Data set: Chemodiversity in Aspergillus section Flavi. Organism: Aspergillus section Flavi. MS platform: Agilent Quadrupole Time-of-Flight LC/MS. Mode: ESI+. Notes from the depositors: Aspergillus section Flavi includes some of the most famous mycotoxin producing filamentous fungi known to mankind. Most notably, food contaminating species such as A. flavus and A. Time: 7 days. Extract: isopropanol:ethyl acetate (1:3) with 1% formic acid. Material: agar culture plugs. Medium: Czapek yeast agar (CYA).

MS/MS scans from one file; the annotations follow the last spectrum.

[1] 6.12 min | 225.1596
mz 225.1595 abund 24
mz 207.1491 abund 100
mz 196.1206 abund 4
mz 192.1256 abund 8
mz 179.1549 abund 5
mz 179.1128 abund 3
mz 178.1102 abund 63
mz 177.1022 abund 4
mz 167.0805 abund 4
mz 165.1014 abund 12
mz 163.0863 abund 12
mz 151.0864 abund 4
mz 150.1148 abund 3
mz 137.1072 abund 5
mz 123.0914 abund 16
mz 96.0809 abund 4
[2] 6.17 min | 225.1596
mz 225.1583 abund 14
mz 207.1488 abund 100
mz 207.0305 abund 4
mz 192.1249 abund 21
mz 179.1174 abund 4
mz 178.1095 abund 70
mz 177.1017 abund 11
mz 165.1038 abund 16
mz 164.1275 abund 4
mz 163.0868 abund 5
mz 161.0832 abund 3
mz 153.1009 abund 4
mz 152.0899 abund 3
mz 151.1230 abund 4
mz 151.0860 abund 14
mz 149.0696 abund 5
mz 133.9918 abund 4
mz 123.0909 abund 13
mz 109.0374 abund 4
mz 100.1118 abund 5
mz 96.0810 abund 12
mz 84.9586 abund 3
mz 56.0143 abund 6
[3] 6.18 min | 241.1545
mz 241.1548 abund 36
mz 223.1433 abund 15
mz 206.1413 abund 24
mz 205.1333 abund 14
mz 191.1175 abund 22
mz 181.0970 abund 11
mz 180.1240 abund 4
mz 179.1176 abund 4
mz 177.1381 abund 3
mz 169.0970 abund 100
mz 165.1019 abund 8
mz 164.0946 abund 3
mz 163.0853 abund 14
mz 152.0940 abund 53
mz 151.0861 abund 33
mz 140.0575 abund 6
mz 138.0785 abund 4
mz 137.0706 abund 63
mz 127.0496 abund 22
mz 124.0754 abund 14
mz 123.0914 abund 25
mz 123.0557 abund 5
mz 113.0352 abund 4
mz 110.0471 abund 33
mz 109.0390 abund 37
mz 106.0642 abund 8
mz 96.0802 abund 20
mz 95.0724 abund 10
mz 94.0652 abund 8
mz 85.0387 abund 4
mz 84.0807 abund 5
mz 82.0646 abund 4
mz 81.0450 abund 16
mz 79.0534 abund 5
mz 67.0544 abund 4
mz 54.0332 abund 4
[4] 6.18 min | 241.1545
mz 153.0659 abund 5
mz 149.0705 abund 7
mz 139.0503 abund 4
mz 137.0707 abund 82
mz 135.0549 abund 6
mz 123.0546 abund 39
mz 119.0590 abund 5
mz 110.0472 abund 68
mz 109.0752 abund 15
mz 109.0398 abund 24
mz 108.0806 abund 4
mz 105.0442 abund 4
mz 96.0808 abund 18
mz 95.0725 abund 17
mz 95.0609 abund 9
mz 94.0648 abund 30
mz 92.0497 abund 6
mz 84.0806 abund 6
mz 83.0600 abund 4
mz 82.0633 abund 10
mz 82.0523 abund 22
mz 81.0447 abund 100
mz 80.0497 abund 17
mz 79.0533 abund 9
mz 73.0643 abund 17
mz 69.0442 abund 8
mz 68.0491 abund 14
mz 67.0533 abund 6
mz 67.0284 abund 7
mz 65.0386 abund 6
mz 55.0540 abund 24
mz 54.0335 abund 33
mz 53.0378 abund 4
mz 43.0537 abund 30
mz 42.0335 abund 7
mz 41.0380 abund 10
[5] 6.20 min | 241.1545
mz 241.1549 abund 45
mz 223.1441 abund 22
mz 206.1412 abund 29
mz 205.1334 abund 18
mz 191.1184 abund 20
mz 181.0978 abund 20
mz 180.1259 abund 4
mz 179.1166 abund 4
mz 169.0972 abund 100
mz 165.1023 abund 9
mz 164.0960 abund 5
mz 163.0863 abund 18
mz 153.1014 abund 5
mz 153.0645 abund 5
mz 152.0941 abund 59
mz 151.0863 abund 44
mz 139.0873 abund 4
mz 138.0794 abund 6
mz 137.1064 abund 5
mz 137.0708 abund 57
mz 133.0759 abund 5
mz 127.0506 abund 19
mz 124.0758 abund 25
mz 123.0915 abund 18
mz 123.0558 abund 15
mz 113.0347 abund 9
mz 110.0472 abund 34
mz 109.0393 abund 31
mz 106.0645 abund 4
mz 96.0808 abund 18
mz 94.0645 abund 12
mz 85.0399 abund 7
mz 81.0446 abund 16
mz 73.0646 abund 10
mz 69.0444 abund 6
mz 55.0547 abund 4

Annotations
1 (225.1596): C12H21N2O2+; most likely C12H20N2O2 as [M+H]+. No structure assigned. (p = 0.81).
Assigned peaks: 225.1595: C12H21N2O2+ (precursor); 207.1491: C12H19N2O+ (loss of H2O); 178.1102: C10H14N2O+•; 177.1022: C10H13N2O+ (loss of C2H8O); 165.1014: C9H13N2O+ (loss of C3H8O); 163.0863: C9H11N2O+ (loss of C3H10O); 151.0864: C8H11N2O+ (loss of C4H10O); 137.1072: C8H13N2+ (loss of C4H8O2); 123.0914: C7H11N2+; 96.0809: C6H10N+
2 (225.1596): The ion is C12H21N2O2+.
Assigned peaks: 225.1583: C12H21N2O2+ (precursor); 207.1488: C12H19N2O+ (loss of H2O); 192.1249: C11H16N2O+•; 178.1095: C10H14N2O+•; 177.1017: C10H13N2O+ (loss of C2H8O); 163.0868: C9H11N2O+ (loss of C3H10O); 151.0860: C8H11N2O+ (loss of C4H10O); 123.0909: C7H11N2+; 100.1118: C6H14N+; 96.0810: C6H10N+
3 (241.1545): C12H21N2O3+; most likely C12H20N2O3 as [M+H]+. No structure assigned.
Assigned peaks: 241.1548: C12H21N2O3+ (precursor); 223.1433: C12H19N2O2+ (loss of H2O); 206.1413: C12H18N2O+•; 205.1333: C12H17N2O+ (loss of 2 H2O); 191.1175: C11H15N2O+ (loss of CH6O2); 181.0970: C9H13N2O2+ (loss of C3H8O); 169.0970: C8H13N2O2+ (loss of C4H8O); 165.1019: C9H13N2O+ (loss of C3H8O2); 163.0853: C9H11N2O+ (loss of C3H10O2); 152.0940: C8H12N2O+•; 151.0861: C8H11N2O+ (loss of C4H10O2); 137.0706: C7H9N2O+; 127.0496: C5H7N2O2+; 124.0754: C7H10NO+; 123.0914: C7H11N2+; 123.0557: C6H7N2O+; 113.0352: C4H5N2O2+; 110.0471: C5H6N2O+•; 109.0390: C5H5N2O+; 106.0642: C7H8N+; 96.0802: C6H10N+; 94.0652: C6H8N+; 85.0387: C3H5N2O+; 84.0807: C5H10N+; 82.0646: C5H8N+; 81.0450: C4H5N2+; 79.0534: C6H7+; 54.0332: C3H4N+
Structure candidates for C12H20N2O3 [M+H]+, most likely first: 19% Neohydroxyaspergillic Acid, CC(C)Cc1ncc(C(O)C(C)C)n(O)c1=O; 16% CCC(C)(O)c1cnc(CC(C)C)c(=O)n1O; 65% something else
4 (241.1545): C12H21N2O3+; most likely C12H20N2O3 as [M+H]+. No structure assigned. (p = 0.94).
Assigned peaks: 153.0659: C7H9N2O2+ (loss of C5H12O); 139.0503: C6H7N2O2+; 137.0707: C7H9N2O+; 123.0546: C6H7N2O+; 110.0472: C5H6N2O+•; 109.0752: C6H9N2+; 109.0398: C5H5N2O+; 108.0806: C7H10N+; 105.0442: C6H5N2+; 96.0808: C6H10N+; 95.0609: C5H7N2+; 94.0648: C6H8N+; 92.0497: C6H6N+; 84.0806: C5H10N+; 83.0600: C4H7N2+; 81.0447: C4H5N2+; 80.0497: C5H6N+; 79.0533: C6H7+; 73.0643: C4H9O+; 69.0442: C3H5N2+; 68.0491: C4H6N+; 67.0533: C5H7+; 67.0284: C3H3N2+; 65.0386: C5H5+; 55.0540: C4H7+; 54.0335: C3H4N+; 53.0378: C4H5+; 43.0537: C3H7+; 42.0335: C2H4N+; 41.0380: C3H5+
Structure candidates for C12H20N2O3 [M+H]+, most likely first: 23% CCC(C)(O)c1cnc(CC(C)C)c(=O)n1O; 19% Neohydroxyaspergillic Acid, CC(C)Cc1ncc(C(O)C(C)C)n(O)c1=O; 58% something else
5 (241.1545): C12H21N2O3+; most likely C12H20N2O3 as [M+H]+. No structure assigned. Class: Diazines.
Assigned peaks: 241.1549: C12H21N2O3+ (precursor); 223.1441: C12H19N2O2+ (loss of H2O); 206.1412: C12H18N2O+•; 205.1334: C12H17N2O+ (loss of 2 H2O); 191.1184: C11H15N2O+ (loss of CH6O2); 179.1166: C10H15N2O+ (loss of C2H6O2); 169.0972: C8H13N2O2+ (loss of C4H8O); 165.1023: C9H13N2O+ (loss of C3H8O2); 163.0863: C9H11N2O+ (loss of C3H10O2); 153.1014: C8H13N2O+ (loss of C4H8O2); 153.0645: C7H9N2O2+ (loss of C5H12O); 152.0941: C8H12N2O+•; 151.0863: C8H11N2O+ (loss of C4H10O2); 137.1064: C8H13N2+; 137.0708: C7H9N2O+; 127.0506: C5H7N2O2+; 124.0758: C7H10NO+; 123.0915: C7H11N2+; 123.0558: C6H7N2O+; 113.0347: C4H5N2O2+; 110.0472: C5H6N2O+•; 109.0393: C5H5N2O+; 106.0645: C7H8N+; 96.0808: C6H10N+; 94.0645: C6H8N+; 85.0399: C3H5N2O+; 81.0446: C4H5N2+; 73.0646: C4H9O+; 69.0444: C3H5N2+; 55.0547: C4H7+
Structure candidates for C12H20N2O3 [M+H]+, most likely first: 19% Neohydroxyaspergillic Acid, CC(C)Cc1ncc(C(O)C(C)C)n(O)c1=O; 16% CCC(C)(O)c1cnc(CC(C)C)c(=O)n1O; 65% something else
